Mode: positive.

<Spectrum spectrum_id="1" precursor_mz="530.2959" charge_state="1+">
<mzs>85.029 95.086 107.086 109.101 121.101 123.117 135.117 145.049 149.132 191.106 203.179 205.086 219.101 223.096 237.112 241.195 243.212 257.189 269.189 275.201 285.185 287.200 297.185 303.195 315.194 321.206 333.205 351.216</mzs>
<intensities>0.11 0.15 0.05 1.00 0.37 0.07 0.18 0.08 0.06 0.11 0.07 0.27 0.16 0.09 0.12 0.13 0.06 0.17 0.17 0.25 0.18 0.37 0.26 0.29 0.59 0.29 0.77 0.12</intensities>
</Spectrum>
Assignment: Likely formula C26H40O10 ([M+NH4]+, ion C26H44NO10+). (p = 0.99). Observed at 335 s.
Peak formulas, by exact mass: 351.216: C20H31O5+ (loss of C6H13NO5); 321.206: C19H29O4+; 303.195: C19H27O3+; 287.200: C19H27O2+; 285.185: C19H25O2+; 275.201: C18H27O2+; 269.189: C19H25O+; 257.189: C18H25O+; 241.195: C18H25+; 237.112: C13H17O4+; 223.096: C12H15O4+; 219.101: C13H15O3+; 205.086: C12H13O3+; 203.179: C15H23+; 191.106: C12H15O2+; 149.132: C11H17+; 145.049: C6H9O4+; 135.117: C10H15+; 123.117: C9H15+; 121.101: C9H13+; 109.101: C8H13+; 107.086: C8H11+; 95.086: C7H11+; 85.029: C4H5O2+

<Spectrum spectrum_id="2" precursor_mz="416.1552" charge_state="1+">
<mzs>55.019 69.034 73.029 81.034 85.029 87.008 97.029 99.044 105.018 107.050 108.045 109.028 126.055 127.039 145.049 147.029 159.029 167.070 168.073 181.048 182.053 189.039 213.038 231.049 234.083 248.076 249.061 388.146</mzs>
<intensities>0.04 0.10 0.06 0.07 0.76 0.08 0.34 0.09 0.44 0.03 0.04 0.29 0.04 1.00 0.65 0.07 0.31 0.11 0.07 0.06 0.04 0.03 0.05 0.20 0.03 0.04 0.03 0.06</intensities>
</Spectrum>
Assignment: Likely formula C18H22O10 ([M+NH4]+, ion C18H26NO10+). (p = 0.99). Observed at 319 s.
Peak formulas, by exact mass: 231.049: C9H11O7+ (loss of C9H15NO3); 167.070: C9H11O3+; 159.029: C6H7O5+; 147.029: C5H7O5+; 145.049: C6H9O4+; 127.039: C6H7O3+; 109.028: C6H5O2+; 105.018: C3H5O4+; 99.044: C5H7O2+; 97.029: C5H5O2+; 87.008: C3H3O3+; 85.029: C4H5O2+; 81.034: C5H5O+; 73.029: C3H5O2+; 69.034: C4H5O+; 55.019: C3H3O+

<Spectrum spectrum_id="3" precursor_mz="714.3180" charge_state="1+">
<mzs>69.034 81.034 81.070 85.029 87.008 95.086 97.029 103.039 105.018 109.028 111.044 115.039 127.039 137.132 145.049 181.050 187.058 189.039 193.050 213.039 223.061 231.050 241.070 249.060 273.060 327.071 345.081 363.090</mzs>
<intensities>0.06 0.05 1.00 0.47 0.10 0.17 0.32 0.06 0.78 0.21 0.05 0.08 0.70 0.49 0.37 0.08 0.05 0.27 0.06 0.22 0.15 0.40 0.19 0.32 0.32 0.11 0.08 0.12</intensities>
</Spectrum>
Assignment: Likely formula C30H48O18 ([M+NH4]+, ion C30H52NO18+). Likely class: Organooxygen compounds. (p = 0.98). Observed at 337 s.
Peak formulas, by exact mass: 345.081: C14H17O10+; 327.071: C14H15O9+; 273.060: C11H13O8+; 249.060: C9H13O8+; 241.070: C11H13O6+; 231.050: C9H11O7+; 223.061: C11H11O5+; 213.039: C9H9O6+; 193.050: C10H9O4+; 189.039: C7H9O6+; 181.050: C9H9O4+; 145.049: C6H9O4+; 137.132: C10H17+; 127.039: C6H7O3+; 115.039: C5H7O3+; 111.044: C6H7O2+; 109.028: C6H5O2+; 105.018: C3H5O4+; 103.039: C4H7O3+; 97.029: C5H5O2+; 95.086: C7H11+; 87.008: C3H3O3+; 85.029: C4H5O2+; 81.070: C6H9+; 81.034: C5H5O+; 69.034: C4H5O+

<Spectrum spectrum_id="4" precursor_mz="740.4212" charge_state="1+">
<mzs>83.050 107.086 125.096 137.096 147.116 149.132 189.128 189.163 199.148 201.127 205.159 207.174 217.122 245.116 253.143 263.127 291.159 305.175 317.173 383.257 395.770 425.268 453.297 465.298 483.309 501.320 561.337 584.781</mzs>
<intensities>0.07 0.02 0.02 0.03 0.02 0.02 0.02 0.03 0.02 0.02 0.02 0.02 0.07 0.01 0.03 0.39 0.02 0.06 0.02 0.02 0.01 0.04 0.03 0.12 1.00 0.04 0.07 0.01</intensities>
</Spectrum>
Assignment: Likely formula C38H58O13 ([M+NH4]+, ion C38H62NO13+). (p = 0.98). Observed at 323 s.
Peak formulas, by exact mass: 501.320: C30H45O6+; 483.309: C30H43O5+; 305.175: C18H25O4+; 263.127: C15H19O4+; 217.122: C14H17O2+; 83.050: C5H7O+

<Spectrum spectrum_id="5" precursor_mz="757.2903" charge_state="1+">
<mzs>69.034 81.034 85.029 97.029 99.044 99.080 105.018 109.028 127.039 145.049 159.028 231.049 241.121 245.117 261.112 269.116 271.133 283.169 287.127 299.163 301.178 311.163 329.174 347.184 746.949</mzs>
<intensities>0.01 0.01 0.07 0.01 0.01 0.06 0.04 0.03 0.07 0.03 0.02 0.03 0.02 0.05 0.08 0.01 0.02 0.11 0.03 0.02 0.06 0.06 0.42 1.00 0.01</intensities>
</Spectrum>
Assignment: Ion formula C35H49O18+; adduct and structure open. (p = 0.95). Observed at 322 s.
Peak formulas, by exact mass: 347.184: C20H27O5+; 329.174: C20H25O4+; 311.163: C20H23O3+; 283.169: C19H23O2+; 261.112: C15H17O4+; 245.117: C15H17O3+; 127.039: C6H7O3+; 99.080: C6H11O+; 85.029: C4H5O2+

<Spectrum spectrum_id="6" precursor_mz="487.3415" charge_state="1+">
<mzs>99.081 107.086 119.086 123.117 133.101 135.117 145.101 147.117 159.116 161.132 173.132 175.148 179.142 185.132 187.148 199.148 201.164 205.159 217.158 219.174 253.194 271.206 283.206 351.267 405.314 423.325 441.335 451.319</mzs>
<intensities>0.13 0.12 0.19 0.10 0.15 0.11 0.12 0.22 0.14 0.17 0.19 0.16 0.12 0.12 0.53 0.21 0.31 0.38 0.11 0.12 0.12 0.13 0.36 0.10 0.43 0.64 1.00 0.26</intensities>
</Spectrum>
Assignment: Ion formula C30H47O5+; adduct and structure open. (p = 1.00). Observed at 338 s.
Peak formulas, by exact mass: 441.335: C29H45O3+ (loss of CH2O2); 423.325: C29H43O2+ (loss of CH2O2 + H2O); 351.267: C25H35O+ (loss of C5H12O4); 283.206: C20H27O+; 271.206: C19H27O+; 219.174: C15H23O+; 217.158: C15H21O+; 205.159: C14H21O+; 201.164: C15H21+; 199.148: C15H19+; 187.148: C14H19+; 185.132: C14H17+; 179.142: C12H19O+; 175.148: C13H19+; 173.132: C13H17+; 161.132: C12H17+; 159.116: C12H15+; 147.117: C11H15+; 145.101: C11H13+; 135.117: C10H15+; 133.101: C10H13+; 123.117: C9H15+; 119.086: C9H11+; 107.086: C8H11+; 99.081: C6H11O+

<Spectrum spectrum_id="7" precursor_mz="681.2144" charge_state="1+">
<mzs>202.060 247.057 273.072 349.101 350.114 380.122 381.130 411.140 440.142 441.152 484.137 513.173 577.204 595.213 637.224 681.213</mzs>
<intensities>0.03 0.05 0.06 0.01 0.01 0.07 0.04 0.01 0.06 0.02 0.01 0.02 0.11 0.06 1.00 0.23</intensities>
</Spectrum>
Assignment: Likely formula C33H38O14 ([M+Na]+, ion C33H38NaO14+). (p = 0.95). Observed at 314 s.
Peak formulas, by exact mass: 681.213: C33H38NaO14+ (precursor); 637.224: C32H38NaO12+ (loss of CO2); 595.213: C30H36NaO11+ (loss of C3H2O3); 577.204: C30H34NaO10+ (loss of C3H4O4); 247.057: C11H12NaO5+

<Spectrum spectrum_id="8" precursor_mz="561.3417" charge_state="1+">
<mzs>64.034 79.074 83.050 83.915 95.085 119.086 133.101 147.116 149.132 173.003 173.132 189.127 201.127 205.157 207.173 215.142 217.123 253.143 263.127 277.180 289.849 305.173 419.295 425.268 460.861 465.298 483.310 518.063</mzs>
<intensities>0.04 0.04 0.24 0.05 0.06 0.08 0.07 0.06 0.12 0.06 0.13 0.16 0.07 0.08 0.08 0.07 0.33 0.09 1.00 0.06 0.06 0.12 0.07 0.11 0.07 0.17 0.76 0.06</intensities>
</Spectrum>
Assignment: Likely formula C32H48O8 ([M+H]+, ion C32H49O8+). (p = 0.95). Observed at 324 s.
Peak formulas, by exact mass: 483.310: C30H43O5+ (loss of C2H6O3); 425.268: C27H37O4+ (loss of C5H12O4); 419.295: C29H39O2+ (loss of C3H10O6); 277.180: C17H25O3+; 263.127: C15H19O4+; 253.143: C14H21O4+; 217.123: C14H17O2+; 215.142: C15H19O+; 201.127: C14H17O+; 189.127: C13H17O+; 173.132: C13H17+; 149.132: C11H17+; 147.116: C11H15+; 133.101: C10H13+; 119.086: C9H11+; 95.085: C7H11+; 83.050: C5H7O+

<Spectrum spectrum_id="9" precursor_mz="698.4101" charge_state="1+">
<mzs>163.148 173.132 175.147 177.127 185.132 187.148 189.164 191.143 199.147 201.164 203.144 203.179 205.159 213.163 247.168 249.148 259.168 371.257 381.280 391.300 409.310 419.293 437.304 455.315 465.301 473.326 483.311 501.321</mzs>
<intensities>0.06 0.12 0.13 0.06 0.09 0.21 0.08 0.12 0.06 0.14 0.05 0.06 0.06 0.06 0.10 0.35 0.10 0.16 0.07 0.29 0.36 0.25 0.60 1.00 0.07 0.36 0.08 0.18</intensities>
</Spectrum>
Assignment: Likely formula C36H56O12 ([M+NH4]+, ion C36H60NO12+). Likely class: Prenol lipids. (p = 1.00). Observed at 327 s.
Chance of each structure for C36H56O12 [M+NH4]+: Suavissimoside R1, CC1CCC2(C(=O)OC3OC(CO)C(O)C(O)C3O)CCC3(C)C(=CCC4C5(C)CC(O)C(O)C(C)(C(=O)O)C5CCC43C)C2C1(C)O (0.09); CC1(C)CCC2(C(=O)OC3OC(CO)C(O)C(O)C3O)CCC3(C)C(=CCC4C5(C)CC(O)C(O)C(C)(OC=O)C5CCC43C)C2C1O (0.04); other (0.87)
Peak formulas, by exact mass: 501.321: C30H45O6+ (loss of C6H15NO6); 473.326: C29H45O5+; 455.315: C29H43O4+; 409.310: C28H41O2+; 381.280: C26H37O2+; 371.257: C24H35O3+; 259.168: C17H23O2+; 249.148: C15H21O3+; 213.163: C16H21+; 205.159: C14H21O+; 203.179: C15H23+; 203.144: C14H19O+; 201.164: C15H21+; 199.147: C15H19+; 191.143: C13H19O+; 189.164: C14H21+; 187.148: C14H19+; 185.132: C14H17+; 177.127: C12H17O+; 175.147: C13H19+; 173.132: C13H17+; 163.148: C12H19+

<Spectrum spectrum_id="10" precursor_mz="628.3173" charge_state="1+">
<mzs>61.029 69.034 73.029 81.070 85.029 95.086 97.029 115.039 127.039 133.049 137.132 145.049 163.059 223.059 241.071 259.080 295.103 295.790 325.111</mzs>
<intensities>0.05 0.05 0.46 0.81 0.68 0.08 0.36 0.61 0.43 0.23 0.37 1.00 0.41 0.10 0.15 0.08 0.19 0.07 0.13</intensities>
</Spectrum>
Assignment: Likely formula C27H46O15 ([M+NH4]+, ion C27H50NO15+). (p = 0.97). Observed at 321 s.
Peak formulas, by exact mass: 295.103: C11H19O9+; 241.071: C11H13O6+; 223.059: C11H11O5+; 163.059: C6H11O5+; 145.049: C6H9O4+; 137.132: C10H17+; 133.049: C5H9O4+; 127.039: C6H7O3+; 115.039: C5H7O3+; 97.029: C5H5O2+; 95.086: C7H11+; 85.029: C4H5O2+; 81.070: C6H9+; 73.029: C3H5O2+; 69.034: C4H5O+; 61.029: C2H5O2+

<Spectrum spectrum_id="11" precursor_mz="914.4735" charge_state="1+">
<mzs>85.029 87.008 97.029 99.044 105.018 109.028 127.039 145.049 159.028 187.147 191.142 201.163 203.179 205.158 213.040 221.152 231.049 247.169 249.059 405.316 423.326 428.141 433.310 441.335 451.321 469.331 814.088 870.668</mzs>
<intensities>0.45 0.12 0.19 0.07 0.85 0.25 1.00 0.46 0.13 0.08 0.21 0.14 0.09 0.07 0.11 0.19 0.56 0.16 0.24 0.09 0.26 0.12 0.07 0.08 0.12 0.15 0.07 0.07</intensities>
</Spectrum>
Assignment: Likely formula C45H68O18 ([M+NH4]+, ion C45H72NO18+). (p = 0.98). Observed at 322 s.
Peak formulas, by exact mass: 469.331: C30H45O4+; 451.321: C30H43O3+; 441.335: C29H45O3+; 433.310: C30H41O2+; 428.141: C30H20O3+•; 423.326: C29H43O2+; 247.169: C16H23O2+; 231.049: C9H11O7+; 213.040: C9H9O6+; 205.158: C14H21O+; 203.179: C15H23+; 201.163: C15H21+; 191.142: C13H19O+; 187.147: C14H19+; 159.028: C6H7O5+; 145.049: C6H9O4+; 127.039: C6H7O3+; 109.028: C6H5O2+; 105.018: C3H5O4+; 99.044: C5H7O2+; 97.029: C5H5O2+; 87.008: C3H3O3+; 85.029: C4H5O2+

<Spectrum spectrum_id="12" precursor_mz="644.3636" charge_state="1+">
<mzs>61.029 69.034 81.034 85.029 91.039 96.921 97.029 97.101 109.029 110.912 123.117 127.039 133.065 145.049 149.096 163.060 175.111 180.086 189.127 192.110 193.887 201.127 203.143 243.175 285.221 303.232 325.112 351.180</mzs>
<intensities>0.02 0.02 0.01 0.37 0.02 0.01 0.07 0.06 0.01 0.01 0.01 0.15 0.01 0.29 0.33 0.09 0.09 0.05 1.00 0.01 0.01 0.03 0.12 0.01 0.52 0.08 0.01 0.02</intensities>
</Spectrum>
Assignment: Likely formula C32H50O12 ([M+NH4]+, ion C32H54NO12+). (p = 0.99). Observed at 316 s.
Chance of each structure for C32H50O12 [M+NH4]+: CC(C)c1cc2c(cc1OC1OC(CO)C(O)C(O)C1OC1OC(CO)C(O)C(O)C1O)C1(C)CCC(O)C(C)(C)C1CC2 (0.11); other (0.89)
Peak formulas, by exact mass: 303.232: C20H31O2+; 285.221: C20H29O+; 203.143: C14H19O+; 189.127: C13H17O+; 175.111: C12H15O+; 163.060: C6H11O5+; 149.096: C10H13O+; 145.049: C6H9O4+; 127.039: C6H7O3+; 97.101: C7H13+; 97.029: C5H5O2+; 85.029: C4H5O2+

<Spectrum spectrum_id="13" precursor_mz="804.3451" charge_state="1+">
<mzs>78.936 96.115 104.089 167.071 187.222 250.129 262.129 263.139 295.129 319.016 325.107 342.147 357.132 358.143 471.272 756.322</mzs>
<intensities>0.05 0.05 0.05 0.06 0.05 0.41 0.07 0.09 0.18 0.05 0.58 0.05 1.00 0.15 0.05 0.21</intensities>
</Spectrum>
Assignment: Unknown. Observed at 314 s.

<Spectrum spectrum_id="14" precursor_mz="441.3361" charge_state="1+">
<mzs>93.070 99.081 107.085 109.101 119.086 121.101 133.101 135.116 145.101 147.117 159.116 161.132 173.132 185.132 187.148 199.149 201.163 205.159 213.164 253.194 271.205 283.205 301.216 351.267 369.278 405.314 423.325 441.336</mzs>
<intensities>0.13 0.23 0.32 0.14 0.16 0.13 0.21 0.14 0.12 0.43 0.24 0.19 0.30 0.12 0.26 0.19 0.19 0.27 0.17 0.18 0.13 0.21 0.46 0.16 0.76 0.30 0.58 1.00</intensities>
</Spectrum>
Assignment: Ion formula C29H45O3+; adduct and structure open. (p = 1.00). Observed at 338 s.
Peak formulas, by exact mass: 441.336: C29H45O3+ (precursor); 423.325: C29H43O2+ (loss of H2O); 369.278: C25H37O2+ (loss of C4H8O); 301.216: C20H29O2+ (loss of C9H16O); 283.205: C20H27O+ (loss of C9H18O2); 271.205: C19H27O+ (loss of C10H18O2); 253.194: C19H25+ (loss of C10H20O3); 213.164: C16H21+; 205.159: C14H21O+; 201.163: C15H21+; 199.149: C15H19+; 187.148: C14H19+; 185.132: C14H17+; 173.132: C13H17+; 161.132: C12H17+; 159.116: C12H15+; 147.117: C11H15+; 145.101: C11H13+; 135.116: C10H15+; 133.101: C10H13+; 121.101: C9H13+; 119.086: C9H11+; 109.101: C8H13+; 107.085: C8H11+; 99.081: C6H11O+; 93.070: C7H9+

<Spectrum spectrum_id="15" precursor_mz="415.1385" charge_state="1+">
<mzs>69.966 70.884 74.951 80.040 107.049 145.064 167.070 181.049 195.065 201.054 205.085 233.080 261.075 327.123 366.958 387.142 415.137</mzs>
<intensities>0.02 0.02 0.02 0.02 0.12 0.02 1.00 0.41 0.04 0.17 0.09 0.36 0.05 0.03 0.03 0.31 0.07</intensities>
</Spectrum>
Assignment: Ion formula C22H23O8+; adduct and structure open. (p = 0.99). Observed at 320 s.
Chance of each structure: COc1cc(C=C(C=O)C(C=O)=Cc2cc(OC)c(O)c(OC)c2)cc(OC)c1O as [M+H]+ (0.19); C=C(C(=O)c1cc(OC)c(O)c(OC)c1)C(CO)C(=O)c1cc(OC)c(O)c(OC)c1 as [M+H-H2O]+ (0.07); COc1cc(C2OC(=O)C3C(c4cc(OC)c(O)c(OC)c4)OCC23)cc(OC)c1O as [M+H-H2O]+ (in silico) (0.04); other (0.70)
Peak formulas, by exact mass: 415.137: C22H23O8+ (precursor); 261.075: C14H13O5+ (loss of C8H10O3); 233.080: C13H13O4+ (loss of C9H10O4); 205.085: C12H13O3+; 201.054: C12H9O3+; 181.049: C9H9O4+; 167.070: C9H11O3+; 107.049: C7H7O+

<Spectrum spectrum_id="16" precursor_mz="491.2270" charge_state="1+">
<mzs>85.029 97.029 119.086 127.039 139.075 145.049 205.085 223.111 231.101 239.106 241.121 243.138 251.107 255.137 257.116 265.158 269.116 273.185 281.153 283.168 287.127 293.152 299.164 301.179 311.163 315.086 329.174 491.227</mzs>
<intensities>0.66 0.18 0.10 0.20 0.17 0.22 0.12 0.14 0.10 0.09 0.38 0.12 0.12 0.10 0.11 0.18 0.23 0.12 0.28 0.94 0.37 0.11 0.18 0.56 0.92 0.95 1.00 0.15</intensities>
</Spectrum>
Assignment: Ion formula C26H35O9+; adduct and structure open. (p = 0.94). Observed at 328 s.
Peak formulas, by exact mass: 491.227: C26H35O9+ (precursor); 329.174: C20H25O4+ (loss of C6H10O5); 315.086: C17H15O6+ (loss of C9H20O3); 301.179: C19H25O3+ (loss of C7H10O6); 299.164: C19H23O3+ (loss of C7H12O6); 287.127: C17H19O4+; 283.168: C19H23O2+; 281.153: C19H21O2+; 273.185: C18H25O2+; 269.116: C17H17O3+; 265.158: C19H21O+; 257.116: C16H17O3+; 255.137: C17H19O2+; 251.107: C17H15O2+; 243.138: C16H19O2+; 241.121: C16H17O2+; 239.106: C16H15O2+; 231.101: C14H15O3+; 223.111: C16H15O+; 205.085: C12H13O3+; 145.049: C6H9O4+; 139.075: C8H11O2+; 127.039: C6H7O3+; 119.086: C9H11+; 97.029: C5H5O2+; 85.029: C4H5O2+

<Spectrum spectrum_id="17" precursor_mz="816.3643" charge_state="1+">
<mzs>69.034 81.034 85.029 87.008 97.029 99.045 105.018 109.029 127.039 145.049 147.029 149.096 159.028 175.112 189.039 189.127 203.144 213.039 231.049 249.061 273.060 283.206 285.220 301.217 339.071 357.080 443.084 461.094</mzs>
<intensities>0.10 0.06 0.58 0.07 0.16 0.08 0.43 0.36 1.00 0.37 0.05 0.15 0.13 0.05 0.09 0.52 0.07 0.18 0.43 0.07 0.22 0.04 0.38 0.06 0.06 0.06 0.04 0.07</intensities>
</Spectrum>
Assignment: Likely formula C38H54O18 ([M+NH4]+, ion C38H58NO18+). (p = 0.92). Observed at 343 s.
Peak formulas, by exact mass: 339.071: C15H15O9+; 285.220: C20H29O+; 273.060: C11H13O8+; 249.061: C9H13O8+; 231.049: C9H11O7+; 213.039: C9H9O6+; 203.144: C14H19O+; 189.127: C13H17O+; 189.039: C7H9O6+; 175.112: C12H15O+; 159.028: C6H7O5+; 149.096: C10H13O+; 147.029: C5H7O5+; 145.049: C6H9O4+; 127.039: C6H7O3+; 109.029: C6H5O2+; 105.018: C3H5O4+; 99.045: C5H7O2+; 97.029: C5H5O2+; 87.008: C3H3O3+; 85.029: C4H5O2+; 81.034: C5H5O+; 69.034: C4H5O+

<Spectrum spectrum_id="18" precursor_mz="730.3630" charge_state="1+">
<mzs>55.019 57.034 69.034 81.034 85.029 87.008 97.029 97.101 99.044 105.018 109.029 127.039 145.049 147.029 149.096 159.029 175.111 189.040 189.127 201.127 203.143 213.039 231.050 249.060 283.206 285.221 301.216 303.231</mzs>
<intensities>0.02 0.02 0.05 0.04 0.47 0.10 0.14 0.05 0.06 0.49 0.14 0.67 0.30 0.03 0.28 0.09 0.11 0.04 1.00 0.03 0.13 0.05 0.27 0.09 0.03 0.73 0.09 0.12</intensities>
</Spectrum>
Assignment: Likely formula C35H52O15 ([M+NH4]+, ion C35H56NO15+). (p = 0.98). Observed at 330 s.
Peak formulas, by exact mass: 303.231: C20H31O2+; 301.216: C20H29O2+; 285.221: C20H29O+; 249.060: C9H13O8+; 231.050: C9H11O7+; 213.039: C9H9O6+; 203.143: C14H19O+; 189.127: C13H17O+; 175.111: C12H15O+; 159.029: C6H7O5+; 149.096: C10H13O+; 145.049: C6H9O4+; 127.039: C6H7O3+; 109.029: C6H5O2+; 105.018: C3H5O4+; 99.044: C5H7O2+; 97.101: C7H13+; 97.029: C5H5O2+; 87.008: C3H3O3+; 85.029: C4H5O2+; 69.034: C4H5O+

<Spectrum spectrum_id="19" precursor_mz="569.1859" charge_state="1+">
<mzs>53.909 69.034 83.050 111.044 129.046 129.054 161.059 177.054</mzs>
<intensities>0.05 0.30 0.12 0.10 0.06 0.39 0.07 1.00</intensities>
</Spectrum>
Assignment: Ion formula C26H33O14+; adduct and structure open. (p = 0.99). Observed at 335 s.
Peak formulas, by exact mass: 177.054: C10H9O3+; 129.054: C6H9O3+; 111.044: C6H7O2+; 83.050: C5H7O+; 69.034: C4H5O+

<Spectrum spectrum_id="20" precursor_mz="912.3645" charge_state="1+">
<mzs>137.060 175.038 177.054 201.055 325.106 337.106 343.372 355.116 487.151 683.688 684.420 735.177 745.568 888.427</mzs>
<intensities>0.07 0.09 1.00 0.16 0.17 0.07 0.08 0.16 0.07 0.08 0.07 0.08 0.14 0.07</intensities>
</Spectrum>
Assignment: Unknown. Observed at 317 s.

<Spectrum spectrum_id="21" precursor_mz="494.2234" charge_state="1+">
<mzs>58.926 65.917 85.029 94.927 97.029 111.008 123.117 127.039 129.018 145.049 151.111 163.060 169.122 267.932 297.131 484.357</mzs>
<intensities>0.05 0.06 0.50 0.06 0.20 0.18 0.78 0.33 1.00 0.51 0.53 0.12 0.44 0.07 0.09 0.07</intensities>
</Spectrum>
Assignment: Likely formula C21H32O12 ([M+NH4]+, ion C21H36NO12+). (p = 0.97). Observed at 341 s.
Peak formulas, by exact mass: 169.122: C10H17O2+; 163.060: C6H11O5+; 151.111: C10H15O+; 145.049: C6H9O4+; 129.018: C5H5O4+; 127.039: C6H7O3+; 123.117: C9H15+; 111.008: C5H3O3+; 97.029: C5H5O2+; 85.029: C4H5O2+

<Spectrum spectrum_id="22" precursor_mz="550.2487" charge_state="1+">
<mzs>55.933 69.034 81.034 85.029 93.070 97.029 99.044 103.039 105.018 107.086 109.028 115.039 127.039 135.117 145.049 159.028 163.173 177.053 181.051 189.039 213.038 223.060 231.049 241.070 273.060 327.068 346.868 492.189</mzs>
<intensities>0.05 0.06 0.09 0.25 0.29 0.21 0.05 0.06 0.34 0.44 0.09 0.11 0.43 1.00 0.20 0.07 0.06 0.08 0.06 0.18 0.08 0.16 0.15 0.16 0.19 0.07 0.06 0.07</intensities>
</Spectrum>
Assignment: Likely formula C24H36O13 ([M+NH4]+, ion C24H40NO13+). (p = 0.99). Observed at 334 s.
Peak formulas, by exact mass: 273.060: C11H13O8+; 241.070: C11H13O6+; 231.049: C9H11O7+; 223.060: C11H11O5+; 189.039: C7H9O6+; 159.028: C6H7O5+; 145.049: C6H9O4+; 135.117: C10H15+; 127.039: C6H7O3+; 115.039: C5H7O3+; 109.028: C6H5O2+; 107.086: C8H11+; 105.018: C3H5O4+; 103.039: C4H7O3+; 99.044: C5H7O2+; 97.029: C5H5O2+; 93.070: C7H9+; 85.029: C4H5O2+; 81.034: C5H5O+; 69.034: C4H5O+

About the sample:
Source: Plectranthus barbatus
Acquired on: Orbitrap Fusion
Material: stem
Setting: botanical garden, adult live plants
Title: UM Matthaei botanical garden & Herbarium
Tags: Plant peptides
